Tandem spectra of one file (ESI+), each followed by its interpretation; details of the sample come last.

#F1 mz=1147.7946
strong (>30%): 336.1732
medium (5-30%): 86.0968 [C5H12N+] 170.0958 [C12H12N+] 174.0910 [C11H12NO+] 234.0578 [C12H12NO2S+] 319.1469 337.1762 574.4028
weak (<5%): 171.1038 172.1118 202.0855 575.4047
What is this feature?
Ion formula C66H111N6O6S2+; adduct and structure open. Retention 42.0 min.
Possible structures for C33H55N3O3S [2M+H]+ (probability): 20% CCCCCCCCCCCCCCCC(=O)NCCCCCNS(=O)(=O)c1cccc2c(N(C)C)cccc12 (in silico); 80% other

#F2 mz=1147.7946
strong (>30%): 336.1732
medium (5-30%): 86.0968 [C5H12N+] 170.0958 [C12H12N+] 171.1039 174.0910 [C11H12NO+] 319.1467 337.1762 574.4030
weak (<5%): 172.1118 202.0857 234.0579 [C12H12NO2S+] 575.4052
Annotation?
Ion formula C66H111N6O6S2+; adduct and structure open. Retention 42.5 min.
Possible structures for C33H55N3O3S [2M+H]+ (probability): 20% CCCCCCCCCCCCCCCC(=O)NCCCCCNS(=O)(=O)c1cccc2c(N(C)C)cccc12 (in silico); 80% other

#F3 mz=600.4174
strong (>30%): 86.0968 [C5H12N+] 336.1733 [C17H26N3O2S+]
medium (5-30%): 170.0961 [C12H12N+] 171.1039 174.0911 [C11H12NO+] 202.0858 [C12H12NO2+] 234.0580 [C12H12NO2S+] 319.1467 337.1761
weak (<5%): 72.0449 84.0811 [C5H10N+] 131.0493 146.0959 172.1120 186.0907 600.4197 [precursor]
Which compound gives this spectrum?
C35H58N3O3S+; most likely C35H57N3O3S as [M+H]+. No structure assigned. Retention 43.1 min.
Possible structures for C35H57N3O3S [M+H]+ (probability): 19% CCCCCCCCC=CCCCCCCCC(=O)NCCCCCNS(=O)(=O)c1cccc2c(N(C)C)cccc12 (in silico); 81% other

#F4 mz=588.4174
strong (>30%): 86.0968 [C5H12N+] 336.1732 [C17H26N3O2S+]
medium (5-30%): 170.0959 [C12H12N+] 171.1039 174.0911 [C11H12NO+] 202.0860 [C12H12NO2+] 234.0579 [C12H12NO2S+] 319.1469 337.1765
weak (<5%): 84.0812 [C5H10N+] 131.0491 146.0960 172.1117 186.0911 588.4196 [precursor]
What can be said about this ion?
C34H58N3O3S+; most likely C34H57N3O3S as [M+H]+. No structure assigned. Class: Naphthalenes. Retention 44.6 min.
Possible structures for C34H57N3O3S [M+H]+ (probability): 22% CCCCCCCCCCCCCCCCC(=O)NCCCCCNS(=O)(=O)c1cccc2c(N(C)C)cccc12 (in silico); 78% other

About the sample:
Method: carboxylic derivatization
Run type: blank
Project: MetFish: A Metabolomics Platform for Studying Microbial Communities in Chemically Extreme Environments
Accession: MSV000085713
